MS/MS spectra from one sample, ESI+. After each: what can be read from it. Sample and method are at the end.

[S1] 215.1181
70.066 2 | 130.066 4 | 139.087 2 | 160.112 6 <C11H14N+ (loss of C2HNO)> | 169.076 100 <C11H9N2+ (loss of C2H6O)> | 170.097 10 <C12H12N+ (loss of CH3NO)> | 187.123 94 <C12H15N2+ (loss of CO)> | 197.071 3 | 215.118 48 <C13H15N2O+ precursor>
Interpretation: Ion formula C13H15N2O+; adduct and structure open. Retention 167 s.

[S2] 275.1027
69.034 10 <C4H5O+> | 84.045 4 <C4H6NO+> | 86.061 6 <C4H8NO+> | 112.040 13 <C5H6NO2+> | 116.050 5 <C8H6N+> | 118.066 3 | 130.050 44 <C5H8NO3+> | 162.055 9 <C9H8NO2+> | 172.039 11 <C10H6NO2+> | 186.092 4 | 189.066 4 <C10H9N2O2+ (loss of C4H6O2)> | 190.050 10 <C10H8NO3+ (loss of C4H7NO)> | 197.071 6 <C12H9N2O+ (loss of C2H6O3)> | 201.066 7 <C11H9N2O2+ (loss of C3H6O2)> | 211.123 6 | 219.076 6 <C11H11N2O3+ (loss of C3H4O)> | 229.097 100 <C13H13N2O2+ (loss of CH2O2)> | 239.081 2 | 257.091 39
Interpretation: C14H15N2O4+; most likely C14H14N2O4 as [M+H]+. No structure assigned. Retention 167 s.

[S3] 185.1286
55.055 4 | 56.050 2 | 57.071 8 <C4H9+> | 69.070 7 <C5H9+> | 70.066 5 <C4H8N+> | 72.045 10 <C3H6NO+> | 72.081 31 <C4H10N+> | 74.097 100 <C4H12N+> | 84.960 2 | 86.060 5 <C4H8NO+ (loss of C5H9NO)> | 86.097 85 <C5H12N+ (loss of C4H5NO2)> | 101.072 3 | 112.113 26 <C7H14N+ (loss of C2H3NO2)> | 114.092 21 <C6H12NO+ (loss of C3H5NO)> | 130.050 3 | 140.107 40 <C8H14NO+ (loss of CH3NO)> | 140.143 2 | 143.082 3 | 157.076 3 | 157.134 15 <C8H17N2O+ (loss of CO)> | 158.060 3 | 185.128 50 <C9H17N2O2+ precursor>
Interpretation: Ion formula C9H17N2O2+; adduct and structure open. Likely class: Carboxylic acids and derivatives. Retention 169 s.
Structure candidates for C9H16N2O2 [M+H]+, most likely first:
- 3-methyl-6-(2-methylpropyl)piperazine-2,5-dione, CC(C)CC1NC(=O)C(C)NC1=O (0.16)
- 3-[(2S)-Butan-2-yl]-6-methylpiperazine-2,5-dione, CCC(C)C1NC(=O)C(C)NC1=O (0.08)
- other (0.76)

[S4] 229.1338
70.066 4 | 100.076 7 <C5H10NO+> | 130.065 100 <C9H8N+ (loss of C5H9NO)> | 135.092 23 <C8H11N2+ (loss of C6H6O)> | 153.102 2 | 181.097 11 | 183.092 4 | 184.076 2 | 184.113 3 | 212.107 12 <C14H14NO+ (loss of NH3)> | 229.134 70 <C14H17N2O+ precursor>
Interpretation: Ion formula C14H17N2O+; adduct and structure open. Likely class: Indoles and derivatives. Retention 171 s.

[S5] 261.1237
70.066 85 <C4H8N+ pyrrolinium (proline/pyrrolidine immonium)> | 86.061 2 | 86.097 7 | 91.055 3 | 98.061 25 <C5H8NO+> | 105.070 4 | 106.074 3 | 107.050 30 <C7H7O+ hydroxybenzyl> | 113.071 4 <C5H9N2O+> | 119.050 4 <C8H7O+> | 120.081 23 | 136.076 100 <C8H10NO+ tyrosine immonium> | 147.044 5 <C9H7O2+> | 154.074 8 | 155.082 15 <C7H11N2O2+ (piece *C1N=C(O)C2CCCN2C1=O)> | 187.123 3 | 188.107 3 <C12H14NO+ (loss of C2H3NO2)> | 188.143 3 | 215.090 2 | 215.119 4 | 233.130 5 <C13H17N2O2+ (loss of CO)> | 261.125 35 <C14H17N2O3+ precursor>
Interpretation: [M+H]+, C14H16N2O3, O=C1C(Cc2ccc(O)cc2)N=C(O)C2CCCN12, cyclo(tyrosyl-prolyl) [level 2]. Retention 171 s.

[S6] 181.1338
68.050 6 <C4H6N+> | 69.071 3 | 70.066 7 <C4H8N+> | 85.077 7 <C4H9N2+ (loss of C6H8O)> | 86.061 4 | 86.097 3 | 96.081 10 <C6H10N+ (loss of C4H7NO)> | 97.077 9 <C5H9N2+ (loss of C5H8O)> | 98.097 3 | 111.092 5 <C6H11N2+ (loss of C4H6O)> | 113.071 3 | 114.055 4 | 124.112 3 | 125.071 3 | 153.102 7 <C8H13N2O+ (loss of C2H4)> | 153.139 100 <C9H17N2+ (loss of CO)> | 181.134 59 <C10H17N2O+ precursor>
Interpretation: Ion formula C10H17N2O+; adduct and structure open. Retention 171 s.

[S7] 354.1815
70.065 5 <C4H8N+> | 74.097 22 <C4H12N+> | 86.097 6 <C5H12N+> | 130.065 40 <C9H8N+> | 134.052 5 | 135.055 4 <C7H7N2O+> | 167.118 7 <C9H15N2O+> | 168.081 7 <C12H10N+> | 170.096 24 <C12H12N+> | 191.118 12 <C11H15N2O+> | 195.092 18 <C13H11N2+> | 195.111 4 | 197.107 11 <C13H13N2+> | 209.128 5 <C11H17N2O2+> | 211.144 5 <C11H19N2O2+> | 213.102 4 <C13H13N2O+> | 223.087 55 <C14H11N2O+> | 224.141 4 | 237.123 5 | 240.113 4 <C14H14N3O+> | 251.105 21 | 308.176 93 <C19H22N3O+ (loss of CH2O2)> | 354.182 100 <C20H24N3O3+ precursor>
Interpretation: Ion formula C20H24N3O3+; adduct and structure open. Likely class: Carboxylic acids and derivatives. Retention 172 s.

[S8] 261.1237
70.066 88 <C4H8N+ pyrrolinium (proline/pyrrolidine immonium)> | 86.061 2 | 86.097 5 | 91.055 4 | 98.061 27 <C5H8NO+> | 107.050 30 <C7H7O+ hydroxybenzyl> | 113.071 5 <C5H9N2O+> | 119.050 3 <C8H7O+> | 120.081 22 | 136.076 100 <C8H10NO+ tyrosine immonium> | 147.044 5 <C9H7O2+> | 154.074 7 | 155.082 16 <C7H11N2O2+ (piece *C1N=C(O)C2CCCN2C1=O)> | 187.123 3 | 188.107 3 <C12H14NO+ (loss of C2H3NO2)> | 188.143 3 | 215.118 6 | 233.129 7 <C13H17N2O2+ (loss of CO)> | 261.126 43 <C14H17N2O3+ precursor>
Interpretation: Putatively cyclo(tyrosyl-prolyl) (C14H16N2O3, [M+H]+): C1(O)=NC(Cc2ccc(O)cc2)C(=O)N2CCCC12. Retention 176 s.

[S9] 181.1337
68.050 7 <C4H6N+> | 69.070 3 | 70.066 6 <C4H8N+> | 85.077 5 <C4H9N2+ (loss of C6H8O)> | 86.061 3 | 96.081 8 <C6H10N+ (loss of C4H7NO)> | 97.076 8 <C5H9N2+ (loss of C5H8O)> | 98.097 3 | 111.092 6 <C6H11N2+ (loss of C4H6O)> | 114.055 4 | 124.113 3 | 125.071 3 | 153.103 6 <C8H13N2O+ (loss of C2H4)> | 153.139 100 <C9H17N2+ (loss of CO)> | 181.134 61 <C10H17N2O+ precursor>
Interpretation: Ion formula C10H17N2O+; adduct and structure open. Retention 177 s.

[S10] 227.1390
68.050 4 | 69.071 4 | 70.066 4 | 72.045 3 | 86.061 11 <C4H8NO+> | 86.097 100 <C5H12N+> | 100.113 12 <C6H14N+> | 110.060 5 <C6H8NO+> | 114.055 9 <C5H8NO2+> | 114.092 14 <C6H12NO+> | 125.072 2 | 144.081 60 <C10H10N+ (loss of CH9NO3)> | 154.123 2 | 154.159 7 | 156.081 4 | 170.097 2 | 181.134 9 <C10H17N2O+ (loss of CH2O2)> | 182.061 2 | 182.097 4 | 182.154 7 | 184.113 3 | 199.087 5 | 199.181 4 | 200.072 2 | 209.071 2 | 209.129 3 | 210.093 3 | 219.205 4 | 227.140 20 <C11H19N2O3+ precursor>
Interpretation: C11H19N2O3+; most likely C11H18N2O3 as [M+H]+. No structure assigned. Retention 177 s.
Structure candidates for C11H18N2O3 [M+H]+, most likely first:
- cyclo(L-Leu-L-4-Hyp), CC(C)CC1NC(=O)C2CC(O)CN2C1=O (0.15)
- CC(C)CC1NC(=O)C2C(O)CCN2C1=O (0.11)
- CCC(C)C1NC(=O)C2CC(O)CN2C1=O (0.06)
- CCC(C)C1NC(=O)C2C(O)CCN2C1=O (0.04)
- CC(C)CC1N=C(O)C2CCC(O)N2C1=O (0.03)
- other (0.61)

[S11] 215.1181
160.112 7 <C11H14N+ (loss of C2HNO)> | 170.097 11 <C12H12N+ (loss of CH3NO)> | 187.123 100 <C12H15N2+ (loss of CO)> | 215.118 49 <C13H15N2O+ precursor>
Interpretation: Ion formula C13H15N2O+; adduct and structure open. Retention 178 s.

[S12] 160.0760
55.935 2 | 72.938 1 | 73.031 1 | 75.884 1 | 104.050 2 | 113.964 4 | 118.065 64 <C8H8N+ (loss of C2H2O)> | 131.975 3 | 132.044 4 <C8H6NO+ (loss of C2H4)> | 132.081 7 <C9H10N+ (loss of CO)> | 160.076 100 <C10H10NO+ precursor>
Interpretation: C10H10NO+; most likely C10H9NO as [M+H]+. No structure assigned. Retention 179 s.
Structure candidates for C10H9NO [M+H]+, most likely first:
- 3-Acetylindole, CC(=O)c1c[nH]c2ccccc12 (0.15)
- Indole-3-acetaldehyde, O=CCc1c[nH]c2ccccc12 (0.07)
- other (0.78)

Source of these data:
Species: Bacillus subtilis
Treatment: untreated control
Title: ChemProp2-Xenobiotic Metabolism
MassIVE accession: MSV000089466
